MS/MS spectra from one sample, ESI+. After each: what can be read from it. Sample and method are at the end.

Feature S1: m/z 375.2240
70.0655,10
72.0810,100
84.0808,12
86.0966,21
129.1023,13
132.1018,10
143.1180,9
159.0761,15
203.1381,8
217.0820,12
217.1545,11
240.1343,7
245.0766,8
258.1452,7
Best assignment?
Likely formula C16H30N4O6 ([M+H]+, ion C16H31N4O6+). Estimated probability 0.93. Observed at 1.0 min.

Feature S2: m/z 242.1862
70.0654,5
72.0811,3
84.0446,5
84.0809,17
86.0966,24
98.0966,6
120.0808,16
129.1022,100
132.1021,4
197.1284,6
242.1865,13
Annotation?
Ion formula C12H24N3O2+; adduct and structure open. Estimated probability 0.98. Observed at 0.7 min.

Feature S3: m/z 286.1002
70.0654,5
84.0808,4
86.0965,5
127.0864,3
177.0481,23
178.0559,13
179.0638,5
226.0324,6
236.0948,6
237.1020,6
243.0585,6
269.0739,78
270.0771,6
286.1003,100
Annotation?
Likely formula C15H15N3OS ([M+H]+, ion C15H16N3OS+). Estimated probability 0.70. Observed at 1.0 min.

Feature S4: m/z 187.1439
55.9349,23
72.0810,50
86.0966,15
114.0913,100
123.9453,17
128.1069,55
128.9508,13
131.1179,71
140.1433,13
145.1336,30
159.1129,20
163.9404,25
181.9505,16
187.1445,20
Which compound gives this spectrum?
Ion formula C9H19N2O2+; adduct and structure open. Estimated probability 0.99. Observed at 0.7 min.

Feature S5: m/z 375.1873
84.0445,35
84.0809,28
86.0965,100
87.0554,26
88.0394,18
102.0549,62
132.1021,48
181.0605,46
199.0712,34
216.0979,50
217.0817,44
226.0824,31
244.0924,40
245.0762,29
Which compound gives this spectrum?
Likely formula C15H26N4O7 ([M+H]+, ion C15H27N4O7+). Estimated probability 0.99. Observed at 0.9 min.
Chance of each structure for C15H26N4O7 [M+H]+: Asn-Glu-Ile, CCC(C)C(NC(=O)C(CCC(=O)O)NC(=O)C(N)CC(N)=O)C(=O)O, p=0.09 | Asn-Glu-Leu, CC(C)CC(NC(=O)C(CCC(=O)O)NC(=O)C(N)CC(N)=O)C(=O)O, p=0.06 | something else, p=0.85

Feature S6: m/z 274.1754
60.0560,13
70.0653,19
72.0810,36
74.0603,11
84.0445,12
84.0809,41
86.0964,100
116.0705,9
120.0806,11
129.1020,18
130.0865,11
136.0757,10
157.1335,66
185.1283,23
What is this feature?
Likely formula C12H23N3O4 ([M+H]+, ion C12H24N3O4+). Estimated probability 0.97. Observed at 0.6 min.
Chance of each structure for C12H23N3O4 [M+H]+: Ile-Ala-Ala, CCC(C)C(N)C(=O)NC(C)C(=O)NC(C)C(=O)O, p=0.15 | Leu-Ala-Ala, CC(C)CC(N)C(=O)NC(C)C(=O)NC(C)C(=O)O, p=0.11 | something else, p=0.74

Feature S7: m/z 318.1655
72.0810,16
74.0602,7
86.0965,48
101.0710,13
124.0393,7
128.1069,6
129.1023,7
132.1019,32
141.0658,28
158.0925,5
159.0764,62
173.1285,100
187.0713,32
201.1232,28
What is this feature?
Likely formula C13H23N3O6 ([M+H]+, ion C13H24N3O6+). Estimated probability 0.97. Observed at 0.8 min.

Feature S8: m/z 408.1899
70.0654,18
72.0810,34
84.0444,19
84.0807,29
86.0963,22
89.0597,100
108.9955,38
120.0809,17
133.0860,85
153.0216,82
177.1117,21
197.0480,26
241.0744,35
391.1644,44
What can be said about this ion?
Ion formula C14H34NO10S+; adduct and structure open. Estimated probability 0.92. Observed at 1.2 min.

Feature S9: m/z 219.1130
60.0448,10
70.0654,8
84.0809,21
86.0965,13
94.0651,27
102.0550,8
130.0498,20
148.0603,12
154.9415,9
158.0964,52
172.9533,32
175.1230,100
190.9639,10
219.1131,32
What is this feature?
Ion formula C12H15N2O2+; adduct and structure open. Estimated probability 0.99. Observed at 0.7 min.

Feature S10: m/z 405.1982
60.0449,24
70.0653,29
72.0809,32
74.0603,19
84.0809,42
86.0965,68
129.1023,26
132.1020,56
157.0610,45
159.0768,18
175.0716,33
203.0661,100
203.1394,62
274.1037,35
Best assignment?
Likely formula C16H28N4O8 ([M+H]+, ion C16H29N4O8+). Likely class: Polypeptides. Estimated probability 1.00. Observed at 1.0 min.

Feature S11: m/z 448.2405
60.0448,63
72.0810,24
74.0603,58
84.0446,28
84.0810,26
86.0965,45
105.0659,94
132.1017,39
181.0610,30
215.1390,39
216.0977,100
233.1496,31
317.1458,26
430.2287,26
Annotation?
Likely formula C18H33N5O8 ([M+H]+, ion C18H34N5O8+). Estimated probability 0.98. Observed at 0.9 min.

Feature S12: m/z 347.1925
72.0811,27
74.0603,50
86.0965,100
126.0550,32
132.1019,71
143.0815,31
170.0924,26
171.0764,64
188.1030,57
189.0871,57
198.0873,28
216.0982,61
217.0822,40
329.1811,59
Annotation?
Likely formula C14H26N4O6 ([M+H]+, ion C14H27N4O6+). Estimated probability 0.96. Observed at 0.7 min.
Chance of each structure for C14H26N4O6 [M+H]+: Asn-Thr-Leu, CC(C)CC(NC(=O)C(NC(=O)C(N)CC(N)=O)C(C)O)C(=O)O, p=0.13 | Asn-Thr-Ile, CCC(C)C(NC(=O)C(NC(=O)C(N)CC(N)=O)C(C)O)C(=O)O, p=0.06 | something else, p=0.81

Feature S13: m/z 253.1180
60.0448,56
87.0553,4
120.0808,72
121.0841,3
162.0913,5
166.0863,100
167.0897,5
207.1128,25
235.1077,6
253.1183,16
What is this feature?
[M+H]+ of Ser-phe (C12H16N2O4); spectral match. NC(CO)C(=O)NC(Cc1ccccc1)C(=O)O. Observed at 0.8 min.

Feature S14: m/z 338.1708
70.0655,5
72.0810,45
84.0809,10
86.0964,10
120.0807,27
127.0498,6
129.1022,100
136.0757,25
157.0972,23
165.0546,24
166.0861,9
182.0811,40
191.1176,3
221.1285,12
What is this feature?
Likely formula C16H23N3O5 ([M+H]+, ion C16H24N3O5+). Estimated probability 0.99. Observed at 1.0 min.
Chance of each structure for C16H23N3O5 [M+H]+: Gly-Val-Tyr, CC(C)C(NC(=O)CN)C(=O)NC(Cc1ccc(O)cc1)C(=O)O, p=0.19 | Val-Gly-Tyr, CC(C)C(N)C(=O)NCC(=O)NC(Cc1ccc(O)cc1)C(=O)O, p=0.04 | something else, p=0.77

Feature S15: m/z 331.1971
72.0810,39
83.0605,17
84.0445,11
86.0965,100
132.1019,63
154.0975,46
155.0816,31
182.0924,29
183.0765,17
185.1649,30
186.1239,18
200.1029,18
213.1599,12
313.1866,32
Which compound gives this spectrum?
Likely formula C14H26N4O5 ([M+H]+, ion C14H27N4O5+). Estimated probability 1.00. Observed at 0.8 min.

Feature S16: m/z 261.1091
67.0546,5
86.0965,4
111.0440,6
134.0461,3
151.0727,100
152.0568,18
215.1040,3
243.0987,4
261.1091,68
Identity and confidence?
Tentative composition C11H13N6O2+. Estimated probability 0.78. Observed at 0.8 min.

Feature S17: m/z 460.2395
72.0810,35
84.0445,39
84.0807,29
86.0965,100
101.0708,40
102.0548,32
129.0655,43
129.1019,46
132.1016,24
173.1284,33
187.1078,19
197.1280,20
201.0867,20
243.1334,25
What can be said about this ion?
Likely formula C19H33N5O8 ([M+H]+, ion C19H34N5O8+). Estimated probability 0.92. Observed at 1.1 min.

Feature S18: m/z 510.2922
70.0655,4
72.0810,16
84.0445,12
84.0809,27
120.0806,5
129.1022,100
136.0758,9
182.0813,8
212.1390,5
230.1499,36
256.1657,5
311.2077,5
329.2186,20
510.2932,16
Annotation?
Likely formula C24H39N5O7 ([M+H]+, ion C24H40N5O7+). Likely class: Polypeptides. Estimated probability 0.98. Observed at 0.6 min.
Chance of each structure for C24H39N5O7 [M+H]+: CC(C)C(N)C(=O)NC(C(=O)NC(CCCCN)C(=O)NC(Cc1ccc(O)cc1)C(=O)O)C(C)O (in silico), p=0.07 | CC(C)C(NC(=O)C(NC(=O)C(N)CCCCN)C(C)O)C(=O)NC(Cc1ccc(O)cc1)C(=O)O (in silico), p=0.04 | something else, p=0.89

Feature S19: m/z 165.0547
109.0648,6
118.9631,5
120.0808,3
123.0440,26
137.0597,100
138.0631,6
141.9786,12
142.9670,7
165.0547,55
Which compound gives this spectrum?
Ion formula C9H9O3+; adduct and structure open. Estimated probability 0.97. Observed at 1.1 min.

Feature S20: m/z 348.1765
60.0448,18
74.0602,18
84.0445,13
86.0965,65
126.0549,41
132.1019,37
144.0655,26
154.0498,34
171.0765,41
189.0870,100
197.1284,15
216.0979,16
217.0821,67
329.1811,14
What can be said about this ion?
Likely formula C14H25N3O7 ([M+H]+, ion C14H26N3O7+). Estimated probability 0.96. Observed at 0.7 min.

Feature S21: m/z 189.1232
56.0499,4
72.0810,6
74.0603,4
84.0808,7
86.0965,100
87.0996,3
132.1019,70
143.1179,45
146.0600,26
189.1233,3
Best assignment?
Likely formula C8H16N2O3 ([M+H]+, ion C8H17N2O3+). Likely class: Carboxylic acids and derivatives. Estimated probability 0.94. Observed at 0.7 min.
Chance of each structure for C8H16N2O3 [M+H]+: Gly-Ile, CCC(C)C(NC(=O)CN)C(=O)O, p=0.15 | Gly-Leu, CC(C)CC(NC(=O)CN)C(=O)O, p=0.12 | something else, p=0.73

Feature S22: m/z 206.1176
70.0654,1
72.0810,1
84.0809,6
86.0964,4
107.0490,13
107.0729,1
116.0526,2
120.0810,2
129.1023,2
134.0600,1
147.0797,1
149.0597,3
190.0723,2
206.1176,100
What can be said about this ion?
Ion formula C12H16NO2+; adduct and structure open. Estimated probability 0.95. Observed at 0.7 min.
Chance of each structure for C12H15NO2 [M+H]+: N-cyclopropyl-3-(4-hydroxyphenyl)propanamide, O=C(CCc1ccc(O)cc1)NC1CC1, p=0.45 | something else, p=0.55

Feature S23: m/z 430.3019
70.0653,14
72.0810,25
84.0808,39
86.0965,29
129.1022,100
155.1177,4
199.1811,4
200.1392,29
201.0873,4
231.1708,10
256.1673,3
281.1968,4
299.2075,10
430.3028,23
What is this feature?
Likely formula C20H39N5O5 ([M+H]+, ion C20H40N5O5+). Estimated probability 0.99. Observed at 0.9 min.

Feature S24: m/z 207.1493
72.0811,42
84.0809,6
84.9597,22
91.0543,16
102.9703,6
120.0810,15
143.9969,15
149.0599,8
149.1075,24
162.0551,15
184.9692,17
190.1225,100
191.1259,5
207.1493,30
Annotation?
Likely formula C12H18N2O ([M+H]+, ion C12H19N2O+). Likely class: Benzene and substituted derivatives. Estimated probability 0.97. Observed at 1.1 min.
Chance of each structure for C12H18N2O [M+H]+: N-(4-aminobutyl)-2-phenylacetamide, NCCCCNC(=O)Cc1ccccc1 (in silico), p=0.22 | something else, p=0.78

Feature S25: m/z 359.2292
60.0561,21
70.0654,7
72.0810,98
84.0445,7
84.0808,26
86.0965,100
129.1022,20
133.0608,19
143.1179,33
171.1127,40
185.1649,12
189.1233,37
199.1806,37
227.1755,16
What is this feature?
Likely formula C16H30N4O5 ([M+H]+, ion C16H31N4O5+). Estimated probability 0.96. Observed at 0.8 min.

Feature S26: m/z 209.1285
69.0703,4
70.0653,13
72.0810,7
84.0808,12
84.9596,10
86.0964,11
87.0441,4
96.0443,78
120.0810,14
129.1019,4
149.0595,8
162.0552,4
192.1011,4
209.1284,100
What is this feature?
Tentative composition C11H17N2O2+. Estimated probability 0.77. Observed at 0.9 min.

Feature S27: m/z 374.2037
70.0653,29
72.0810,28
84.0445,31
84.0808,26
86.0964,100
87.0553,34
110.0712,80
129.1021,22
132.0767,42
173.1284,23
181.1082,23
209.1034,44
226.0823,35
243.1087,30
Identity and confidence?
Likely formula C15H27N5O6 ([M+H]+, ion C15H28N5O6+). Estimated probability 0.96. Observed at 0.6 min.
Chance of each structure for C15H27N5O6 [M+H]+: Asn-Gln-Ile, CCC(C)C(NC(=O)C(CCC(N)=O)NC(=O)C(N)CC(N)=O)C(=O)O, p=0.09 | Asn-Gln-Leu, CC(C)CC(NC(=O)C(CCC(N)=O)NC(=O)C(N)CC(N)=O)C(=O)O, p=0.07 | something else, p=0.84

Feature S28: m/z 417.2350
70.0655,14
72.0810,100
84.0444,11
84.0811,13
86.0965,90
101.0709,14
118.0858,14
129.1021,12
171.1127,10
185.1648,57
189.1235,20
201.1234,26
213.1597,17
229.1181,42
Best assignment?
Likely formula C18H32N4O7 ([M+H]+, ion C18H33N4O7+). Estimated probability 0.91. Observed at 1.0 min.

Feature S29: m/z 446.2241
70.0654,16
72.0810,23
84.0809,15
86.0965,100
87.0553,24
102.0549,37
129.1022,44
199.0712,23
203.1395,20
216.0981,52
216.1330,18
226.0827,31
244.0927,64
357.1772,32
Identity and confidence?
Likely formula C18H31N5O8 ([M+H]+, ion C18H32N5O8+). Likely class: Polypeptides. Estimated probability 0.96. Observed at 0.8 min.

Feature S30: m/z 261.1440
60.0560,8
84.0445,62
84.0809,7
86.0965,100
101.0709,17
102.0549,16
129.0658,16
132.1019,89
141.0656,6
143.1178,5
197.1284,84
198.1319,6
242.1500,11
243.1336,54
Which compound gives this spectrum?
Likely formula C11H20N2O5 ([M+H]+, ion C11H21N2O5+). Likely class: Carboxylic acids and derivatives. Estimated probability 0.98. Observed at 0.6 min.
Chance of each structure for C11H20N2O5 [M+H]+: glutamylisoleucine, CCC(C)C(NC(=O)C(N)CCC(=O)O)C(=O)O, p=0.43 | Glu-Leu, CC(C)CC(NC(=O)C(N)CCC(=O)O)C(=O)O, p=0.03 | gamma-Glu-Ile, CCC(C)C(NC(=O)CCC(N)C(=O)O)C(=O)O, p=0.03 | something else, p=0.51

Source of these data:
Organism: Homo sapiens
Mass spectrometer: Q Exactive
Study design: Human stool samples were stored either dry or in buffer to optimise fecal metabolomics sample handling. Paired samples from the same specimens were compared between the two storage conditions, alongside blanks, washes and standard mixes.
Method: C18 RP UHPLC positive, Q Exactive
Treatment: stored dry (no buffer)
Material: stool
Title: Neurogerm Core buffer-stored samples.
Keywords: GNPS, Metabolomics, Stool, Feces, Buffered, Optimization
